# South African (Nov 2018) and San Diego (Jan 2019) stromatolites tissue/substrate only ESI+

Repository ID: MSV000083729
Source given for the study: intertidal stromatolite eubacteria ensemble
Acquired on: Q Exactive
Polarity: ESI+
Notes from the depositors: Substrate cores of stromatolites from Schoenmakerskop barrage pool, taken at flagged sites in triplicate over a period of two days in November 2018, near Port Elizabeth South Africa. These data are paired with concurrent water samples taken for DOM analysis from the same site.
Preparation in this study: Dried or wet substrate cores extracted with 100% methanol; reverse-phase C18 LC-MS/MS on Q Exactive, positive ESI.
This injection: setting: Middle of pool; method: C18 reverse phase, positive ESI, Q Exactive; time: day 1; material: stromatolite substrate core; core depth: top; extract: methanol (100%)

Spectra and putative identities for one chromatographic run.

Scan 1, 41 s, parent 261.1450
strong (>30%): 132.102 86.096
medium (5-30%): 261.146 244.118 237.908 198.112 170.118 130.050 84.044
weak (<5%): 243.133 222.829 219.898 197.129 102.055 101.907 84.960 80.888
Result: [M+H]+, C11H20N2O5, CC(C)CC(NC(=O)CCC(N)C(=O)O)C(=O)O, gamma-Glutamylleucine [level 2] Regioisomers cannot be ruled out by MS2. (Carboxylic acids and derivatives).
Peak formulas, by exact mass: 84.044 C4H6NO+; 86.096 C5H12N+; 102.055 C4H8NO2+; 130.050 C5H8NO3+; 132.102 C6H14NO2+; 170.118 C9H16NO2+ (C2H5NO3 lost); 198.112 C10H16NO3+ (CH5NO2 lost); 243.133 C11H19N2O4+ (H2O lost); 244.118 C11H18NO5+ (NH3 lost); 261.146 C11H21N2O5+ precursor

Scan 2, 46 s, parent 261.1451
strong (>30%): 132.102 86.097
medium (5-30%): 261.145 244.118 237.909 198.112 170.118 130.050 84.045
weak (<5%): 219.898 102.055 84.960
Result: Level 2: gamma-Glutamylleucine | C11H20N2O5 | [M+H]+ | CC(C)CC(NC(=O)CCC(N)C(=O)O)C(=O)O Isomers are not excluded. Compound class: Organic acids and derivatives / Carboxylic acids and derivatives.
Peak formulas, by exact mass: 84.045 C4H6NO+; 86.097 C5H12N+; 102.055 C4H8NO2+; 130.050 C5H8NO3+; 132.102 C6H14NO2+; 170.118 C9H16NO2+ (C2H5NO3 lost); 198.112 C10H16NO3+ (CH5NO2 lost); 244.118 C11H18NO5+ (NH3 lost); 261.145 C11H21N2O5+ precursor

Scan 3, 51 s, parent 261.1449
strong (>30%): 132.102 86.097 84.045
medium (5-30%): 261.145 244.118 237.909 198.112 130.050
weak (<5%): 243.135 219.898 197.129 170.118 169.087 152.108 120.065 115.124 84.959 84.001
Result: Putatively gamma-Glutamylleucine (C11H20N2O5, [M+H]+): CC(C)CC(NC(=O)CCC(N)C(=O)O)C(=O)O No standard was run, so an isomer is possible. Class: Organic acids and derivatives / Carboxylic acids and derivatives.
Peak formulas, by exact mass: 84.045 C4H6NO+; 86.097 C5H12N+; 130.050 C5H8NO3+; 132.102 C6H14NO2+; 152.108 C9H14NO+; 169.087 C9H13O3+ (C2H8N2O2 lost); 170.118 C9H16NO2+ (C2H5NO3 lost); 198.112 C10H16NO3+ (CH5NO2 lost); 243.135 C11H19N2O4+ (H2O lost); 244.118 C11H18NO5+ (NH3 lost); 261.145 C11H21N2O5+ precursor

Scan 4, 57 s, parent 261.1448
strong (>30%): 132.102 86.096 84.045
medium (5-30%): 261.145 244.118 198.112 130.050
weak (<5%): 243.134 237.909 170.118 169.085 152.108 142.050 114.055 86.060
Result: C11H20N2O5, seen as [M+H]+. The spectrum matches gamma-Glutamylleucine, C(=O)(CCC(N)C(=O)O)NC(CC(C)C)C(=O)O (MSI level 2). A positional isomer or stereoisomer could give the same spectrum. Belongs to Carboxylic acids and derivatives.
Peak formulas, by exact mass: 84.045 C4H6NO+; 86.060 C4H8NO+; 86.096 C5H12N+; 130.050 C5H8NO3+; 132.102 C6H14NO2+; 142.050 C6H8NO3+; 152.108 C9H14NO+; 169.085 C9H13O3+ (C2H8N2O2 lost); 170.118 C9H16NO2+ (C2H5NO3 lost); 198.112 C10H16NO3+ (CH5NO2 lost); 243.134 C11H19N2O4+ (H2O lost); 244.118 C11H18NO5+ (NH3 lost); 261.145 C11H21N2O5+ precursor

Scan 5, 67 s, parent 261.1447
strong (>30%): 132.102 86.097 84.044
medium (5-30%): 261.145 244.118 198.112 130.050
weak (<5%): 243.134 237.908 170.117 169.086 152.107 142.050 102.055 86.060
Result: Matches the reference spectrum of gamma-Glutamylleucine. Formula C11H20N2O5, ion [M+H]+, structure CC(C)CC(NC(=O)CCC(N)C(=O)O)C(=O)O. Regioisomers cannot be ruled out by MS2. Class: Carboxylic acids and derivatives.
Peak formulas, by exact mass: 84.044 C4H6NO+; 86.060 C4H8NO+; 86.097 C5H12N+; 102.055 C4H8NO2+; 130.050 C5H8NO3+; 132.102 C6H14NO2+; 142.050 C6H8NO3+; 152.107 C9H14NO+; 169.086 C9H13O3+ (C2H8N2O2 lost); 170.117 C9H16NO2+ (C2H5NO3 lost); 198.112 C10H16NO3+ (CH5NO2 lost); 243.134 C11H19N2O4+ (H2O lost); 244.118 C11H18NO5+ (NH3 lost); 261.145 C11H21N2O5+ precursor

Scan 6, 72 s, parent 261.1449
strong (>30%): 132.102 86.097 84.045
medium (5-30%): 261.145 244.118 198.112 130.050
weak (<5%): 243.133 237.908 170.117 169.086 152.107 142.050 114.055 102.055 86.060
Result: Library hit: gamma-Glutamylleucine; C11H20N2O5; [M+H]+; CC(C)CC(NC(=O)CCC(N)C(=O)O)C(=O)O. A positional isomer or stereoisomer could give the same spectrum. (Organic acids and derivatives / Carboxylic acids and derivatives).
Peak formulas, by exact mass: 84.045 C4H6NO+; 86.060 C4H8NO+; 86.097 C5H12N+; 102.055 C4H8NO2+; 130.050 C5H8NO3+; 132.102 C6H14NO2+; 142.050 C6H8NO3+; 152.107 C9H14NO+; 169.086 C9H13O3+ (C2H8N2O2 lost); 170.117 C9H16NO2+ (C2H5NO3 lost); 198.112 C10H16NO3+ (CH5NO2 lost); 243.133 C11H19N2O4+ (H2O lost); 244.118 C11H18NO5+ (NH3 lost); 261.145 C11H21N2O5+ precursor

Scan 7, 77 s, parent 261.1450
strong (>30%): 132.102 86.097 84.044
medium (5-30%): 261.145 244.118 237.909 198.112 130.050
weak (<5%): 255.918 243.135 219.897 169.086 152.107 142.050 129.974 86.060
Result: [M+H]+, C11H20N2O5, CC(C)CC(NC(=O)CCC(N)C(=O)O)C(=O)O, gamma-Glutamylleucine [level 2] Stereochemistry is not determined. Compound class: Organic acids and derivatives / Carboxylic acids and derivatives.
Peak formulas, by exact mass: 84.044 C4H6NO+; 86.060 C4H8NO+; 86.097 C5H12N+; 130.050 C5H8NO3+; 132.102 C6H14NO2+; 142.050 C6H8NO3+; 152.107 C9H14NO+; 169.086 C9H13O3+ (C2H8N2O2 lost); 198.112 C10H16NO3+ (CH5NO2 lost); 243.135 C11H19N2O4+ (H2O lost); 244.118 C11H18NO5+ (NH3 lost); 261.145 C11H21N2O5+ precursor

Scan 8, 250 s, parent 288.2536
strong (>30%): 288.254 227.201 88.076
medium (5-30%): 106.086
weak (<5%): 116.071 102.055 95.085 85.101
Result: Lauryl diethanolamide, C16H33NO3, [M+H]+, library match (level 2). SMILES CCCCCCCCCCCC(=O)N(CCO)CCO The spectrum does not place double bonds or branches. Belongs to Lipids and lipid-like molecules > Fatty Acyls.
Peak formulas, by exact mass: 85.101 C6H13+; 88.076 C4H10NO+; 95.085 C7H11+; 106.086 C4H12NO2+; 227.201 C14H27O2+ (C2H7NO lost); 288.254 C16H34NO3+ precursor

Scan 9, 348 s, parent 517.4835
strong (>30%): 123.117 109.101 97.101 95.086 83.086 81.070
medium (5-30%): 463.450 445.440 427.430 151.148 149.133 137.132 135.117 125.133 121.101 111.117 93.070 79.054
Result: C31H65O5+; most likely C31H64O5 as [M+H]+. No structure assigned. Likely class: Fatty Acyls.
Peak formulas, by exact mass: 79.054 C6H7+; 81.070 C6H9+; 83.086 C6H11+; 93.070 C7H9+; 95.086 C7H11+; 97.101 C7H13+; 109.101 C8H13+; 111.117 C8H15+; 121.101 C9H13+; 123.117 C9H15+; 125.133 C9H17+; 135.117 C10H15+; 137.132 C10H17+; 149.133 C11H17+; 151.148 C11H19+; 427.430 C31H55+ (H10O5 lost); 445.440 C31H57O+ (H8O4 lost); 463.450 C31H59O2+ (3 H2O lost)

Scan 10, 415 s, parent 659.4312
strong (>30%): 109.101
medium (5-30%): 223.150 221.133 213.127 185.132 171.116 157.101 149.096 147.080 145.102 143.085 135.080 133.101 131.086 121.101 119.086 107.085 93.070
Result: Fucoxanthin, C42H58O6, [M+H]+, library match (level 2). SMILES CC(=O)OC1CC(C)(C)C(=C=CC(C)=CC=CC(C)=CC=CC=C(C)C=CC=C(C)C(=O)CC23OC2(C)CC(O)CC3(C)C)C(C)(O)C1. (Lipids and lipid-like molecules > Prenol lipids).
Peak formulas, by exact mass: 93.070 C7H9+; 107.085 C8H11+; 109.101 C8H13+; 119.086 C9H11+; 121.101 C9H13+; 131.086 C10H11+; 133.101 C10H13+; 135.080 C9H11O+; 143.085 C11H11+; 145.102 C11H13+; 147.080 C10H11O+; 149.096 C10H13O+; 157.101 C12H13+; 171.116 C13H15+; 185.132 C14H17+; 213.127 C15H17O+; 221.133 C17H17+; 223.150 C17H19+

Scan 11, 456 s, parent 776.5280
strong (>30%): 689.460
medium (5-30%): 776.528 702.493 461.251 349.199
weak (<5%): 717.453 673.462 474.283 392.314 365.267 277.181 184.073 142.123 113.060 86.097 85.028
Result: Unassigned.

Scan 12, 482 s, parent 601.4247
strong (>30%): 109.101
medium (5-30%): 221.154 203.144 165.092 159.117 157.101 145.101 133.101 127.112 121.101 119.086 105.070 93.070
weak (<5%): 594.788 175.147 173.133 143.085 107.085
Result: Ion formula C40H57O4+; adduct and structure open. Likely class: Prenol lipids.
Peak formulas, by exact mass: 93.070 C7H9+; 105.070 C8H9+; 107.085 C8H11+; 109.101 C8H13+; 119.086 C9H11+; 121.101 C9H13+; 127.112 C8H15O+; 133.101 C10H13+; 143.085 C11H11+; 145.101 C11H13+; 157.101 C12H13+; 159.117 C12H15+; 165.092 C10H13O2+; 173.133 C13H17+; 175.147 C13H19+; 203.144 C14H19O+; 221.154 C14H21O2+

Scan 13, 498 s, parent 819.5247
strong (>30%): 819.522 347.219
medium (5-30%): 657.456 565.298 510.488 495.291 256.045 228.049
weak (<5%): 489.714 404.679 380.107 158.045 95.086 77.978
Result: No annotation.

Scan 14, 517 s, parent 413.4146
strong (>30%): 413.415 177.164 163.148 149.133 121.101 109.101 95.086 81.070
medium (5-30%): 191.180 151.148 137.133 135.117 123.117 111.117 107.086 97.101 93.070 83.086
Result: Ion formula C30H53+; adduct and structure open. May be an in-source fragment.
Peak formulas, by exact mass: 81.070 C6H9+; 83.086 C6H11+; 93.070 C7H9+; 95.086 C7H11+; 97.101 C7H13+; 107.086 C8H11+; 109.101 C8H13+; 111.117 C8H15+; 121.101 C9H13+; 123.117 C9H15+; 135.117 C10H15+; 137.133 C10H17+; 149.133 C11H17+; 151.148 C11H19+; 163.148 C12H19+; 177.164 C13H21+; 191.180 C14H23+; 413.415 C30H53+ precursor

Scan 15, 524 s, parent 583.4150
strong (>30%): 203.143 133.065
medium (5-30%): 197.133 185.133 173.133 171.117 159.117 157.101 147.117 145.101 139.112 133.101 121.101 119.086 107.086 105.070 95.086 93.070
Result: Ion formula C40H55O3+; adduct and structure open. Likely class: Prenol lipids.
Peak formulas, by exact mass: 93.070 C7H9+; 95.086 C7H11+; 105.070 C8H9+; 107.086 C8H11+; 119.086 C9H11+; 121.101 C9H13+; 133.065 C9H9O+; 133.101 C10H13+; 139.112 C9H15O+; 145.101 C11H13+; 147.117 C11H15+; 157.101 C12H13+; 159.117 C12H15+; 171.117 C13H15+; 173.133 C13H17+; 185.133 C14H17+; 197.133 C15H17+; 203.143 C14H19O+

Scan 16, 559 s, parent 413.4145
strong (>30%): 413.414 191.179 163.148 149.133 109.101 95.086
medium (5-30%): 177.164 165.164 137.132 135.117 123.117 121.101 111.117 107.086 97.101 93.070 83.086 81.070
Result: Ion formula C30H53+; adduct and structure open.
Peak formulas, by exact mass: 81.070 C6H9+; 83.086 C6H11+; 93.070 C7H9+; 95.086 C7H11+; 97.101 C7H13+; 107.086 C8H11+; 109.101 C8H13+; 111.117 C8H15+; 121.101 C9H13+; 123.117 C9H15+; 135.117 C10H15+; 137.132 C10H17+; 149.133 C11H17+; 163.148 C12H19+; 165.164 C12H21+; 177.164 C13H21+; 191.179 C14H23+; 413.414 C30H53+ precursor

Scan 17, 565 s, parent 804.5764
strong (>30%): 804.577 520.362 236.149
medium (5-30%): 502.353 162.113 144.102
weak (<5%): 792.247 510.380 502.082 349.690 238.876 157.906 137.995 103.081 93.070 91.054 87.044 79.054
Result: DGTS 40:10, C50H77NO7, [M+H]+; DGTS or DGTA betaine lipid by its class-specific fragments. Only the total of carbons and double bonds is known.
Peak formulas, by exact mass: 144.102 C7H14NO2+; 162.113 C7H16NO3+; 236.149 C10H22NO5+; 502.353 C30H48NO5+; 520.362 C30H50NO6+; 804.577 C50H78NO7+ precursor

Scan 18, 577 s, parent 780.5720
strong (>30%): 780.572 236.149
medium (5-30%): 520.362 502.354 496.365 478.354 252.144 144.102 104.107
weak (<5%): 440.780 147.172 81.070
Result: Tentative: DGTS 18:3_20:5 (C48H77NO7, [M+H]+). (DGTS or DGTA betaine lipid).
Peak formulas, by exact mass: 144.102 C7H14NO2+; 236.149 C10H22NO5+; 478.354 C28H48NO5+; 496.365 C28H50NO6+; 502.354 C30H48NO5+; 520.362 C30H50NO6+; 780.572 C48H78NO7+ precursor

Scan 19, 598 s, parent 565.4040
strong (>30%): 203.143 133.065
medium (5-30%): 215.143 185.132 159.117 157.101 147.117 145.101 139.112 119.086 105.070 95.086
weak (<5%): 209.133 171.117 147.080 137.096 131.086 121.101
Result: Putatively Canthaxanthin (Euglenanone) (C40H52O2, [M+H]+): CC(C=CC=C(C)C=CC1=C(C)C(=O)CCC1(C)C)=CC=CC=C(C)C=CC=C(C)C=CC1=C(C)C(=O)CCC1(C)C. (Lipids and lipid-like molecules > Prenol lipids).
Peak formulas, by exact mass: 95.086 C7H11+; 105.070 C8H9+; 119.086 C9H11+; 121.101 C9H13+; 131.086 C10H11+; 133.065 C9H9O+; 137.096 C9H13O+ (piece *C1=C(C)C(=O)CCC1(C)C); 139.112 C9H15O+ (piece *C1=C(C)C(=O)CCC1(C)C); 145.101 C11H13+; 147.080 C10H11O+; 147.117 C11H15+; 157.101 C12H13+; 159.117 C12H15+; 171.117 C13H15+; 185.132 C14H17+; 203.143 C14H19O+ (piece *C=C(C)C=CC1=C(C)C(=O)CCC1(C)C); 209.133 C16H17+; 215.143 C15H19O+

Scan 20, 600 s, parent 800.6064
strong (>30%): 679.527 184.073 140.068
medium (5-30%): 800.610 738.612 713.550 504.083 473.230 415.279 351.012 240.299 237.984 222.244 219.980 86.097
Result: Unknown.

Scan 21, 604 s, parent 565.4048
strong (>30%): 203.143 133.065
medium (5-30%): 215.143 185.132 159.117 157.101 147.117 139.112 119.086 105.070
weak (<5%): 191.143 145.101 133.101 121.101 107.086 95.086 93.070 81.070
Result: Level 2: Canthaxanthin (Euglenanone) | C40H52O2 | [M+H]+ | CC(C=CC=C(C)C=CC1=C(C)C(=O)CCC1(C)C)=CC=CC=C(C)C=CC=C(C)C=CC1=C(C)C(=O)CCC1(C)C. Class: Lipids and lipid-like molecules / Prenol lipids.
Peak formulas, by exact mass: 81.070 C6H9+; 93.070 C7H9+; 95.086 C7H11+; 105.070 C8H9+; 107.086 C8H11+; 119.086 C9H11+; 121.101 C9H13+; 133.065 C9H9O+; 133.101 C10H13+; 139.112 C9H15O+ (piece *C1=C(C)C(=O)CCC1(C)C); 145.101 C11H13+; 147.117 C11H15+; 157.101 C12H13+; 159.117 C12H15+; 185.132 C14H17+; 191.143 C13H19O+; 203.143 C14H19O+ (piece *C=C(C)C=CC1=C(C)C(=O)CCC1(C)C); 215.143 C15H19O+

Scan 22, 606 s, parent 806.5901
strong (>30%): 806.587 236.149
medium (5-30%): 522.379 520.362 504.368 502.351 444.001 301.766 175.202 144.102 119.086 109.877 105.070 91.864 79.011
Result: DGTS or DGTA betaine lipid; DGTS 40:9; C50H79NO7; [M+H]+.
Peak formulas, by exact mass: 105.070 C8H9+; 119.086 C9H11+; 144.102 C7H14NO2+; 236.149 C10H22NO5+; 502.351 C30H48NO5+; 504.368 C30H50NO5+; 520.362 C30H50NO6+; 522.379 C30H52NO6+; 806.587 C50H80NO7+ precursor

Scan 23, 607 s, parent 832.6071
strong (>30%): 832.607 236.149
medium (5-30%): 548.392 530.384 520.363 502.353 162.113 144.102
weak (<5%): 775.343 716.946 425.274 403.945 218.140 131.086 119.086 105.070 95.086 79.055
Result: DGTS 42:10, C52H81NO7, [M+H]+; DGTS or DGTA betaine lipid by its class-specific fragments.
Peak formulas, by exact mass: 144.102 C7H14NO2+; 162.113 C7H16NO3+; 236.149 C10H22NO5+; 502.353 C30H48NO5+; 520.363 C30H50NO6+; 530.384 C32H52NO5+; 548.392 C32H54NO6+; 832.607 C52H82NO7+ precursor

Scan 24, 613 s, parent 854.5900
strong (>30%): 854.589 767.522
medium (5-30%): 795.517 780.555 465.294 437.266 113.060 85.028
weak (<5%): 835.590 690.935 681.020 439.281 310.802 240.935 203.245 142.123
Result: Best ion formula, uncertain: C52H81NNaO7+.
Peak formulas, by exact mass: 85.028 C4H5O2+; 113.060 C6H9O2+; 142.123 C8H16NO+; 437.266 C26H38NaO4+; 795.517 C49H72NaO7+ (C3H9N lost); 854.589 C52H81NNaO7+ precursor

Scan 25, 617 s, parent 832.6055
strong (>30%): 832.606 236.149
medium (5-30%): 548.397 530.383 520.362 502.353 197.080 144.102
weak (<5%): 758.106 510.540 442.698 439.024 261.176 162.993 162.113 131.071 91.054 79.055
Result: Level 3: DGTS 42:10 | C52H81NO7 | [M+H]+.
Peak formulas, by exact mass: 144.102 C7H14NO2+; 162.113 C7H16NO3+; 197.080 C10H13O4+; 236.149 C10H22NO5+; 502.353 C30H48NO5+; 520.362 C30H50NO6+; 530.383 C32H52NO5+; 548.397 C32H54NO6+; 832.606 C52H82NO7+ precursor

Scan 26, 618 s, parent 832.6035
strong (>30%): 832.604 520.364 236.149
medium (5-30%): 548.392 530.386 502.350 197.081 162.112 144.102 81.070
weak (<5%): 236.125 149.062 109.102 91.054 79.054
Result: C52H82NO7+; most likely C52H81NO7 as [M+H]+. No structure assigned. Likely class: Glycerolipids.
Peak formulas, by exact mass: 81.070 C6H9+; 144.102 C7H14NO2+; 162.112 C7H16NO3+; 197.081 C10H13O4+; 236.149 C10H22NO5+; 502.350 C30H48NO5+; 520.364 C30H50NO6+; 530.386 C32H52NO5+; 548.392 C32H54NO6+; 832.604 C52H82NO7+ precursor

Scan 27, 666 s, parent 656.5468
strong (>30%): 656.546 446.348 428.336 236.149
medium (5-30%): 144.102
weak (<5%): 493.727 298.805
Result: DGTS 28:0, C38H73NO7, [M+H]+; DGTS or DGTA betaine lipid by its class-specific fragments.
Peak formulas, by exact mass: 144.102 C7H14NO2+; 236.149 C10H22NO5+; 428.336 C24H46NO5+; 446.348 C24H48NO6+; 656.546 C38H74NO7+ precursor

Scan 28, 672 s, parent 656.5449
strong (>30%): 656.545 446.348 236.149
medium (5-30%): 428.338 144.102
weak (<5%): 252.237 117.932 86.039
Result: [M+H]+ of DGTS 28:0, C38H73NO7 (rule-based lipid annotation).
Peak formulas, by exact mass: 144.102 C7H14NO2+; 236.149 C10H22NO5+; 428.338 C24H46NO5+; 446.348 C24H48NO6+; 656.545 C38H74NO7+ precursor

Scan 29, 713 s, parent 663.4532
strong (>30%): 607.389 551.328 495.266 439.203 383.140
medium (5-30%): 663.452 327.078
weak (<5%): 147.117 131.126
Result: Neutral formula C42H63O4P ([M+H]+); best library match Tris(2,4-di-tert-butylphenyl)phosphate, SMILES CC(C)(C)c1ccc(OP(=O)(Oc2ccc(C(C)(C)C)cc2C(C)(C)C)Oc2ccc(C(C)(C)C)cc2C(C)(C)C)c(C(C)(C)C)c1. Class: Organic phosphoric acids and derivatives.
Peak formulas, by exact mass: 383.140 C22H24O4P+; 439.203 C26H32O4P+; 495.266 C30H40O4P+; 551.328 C34H48O4P+; 607.389 C38H56O4P+ (C4H8 lost); 663.452 C42H64O4P+ precursor
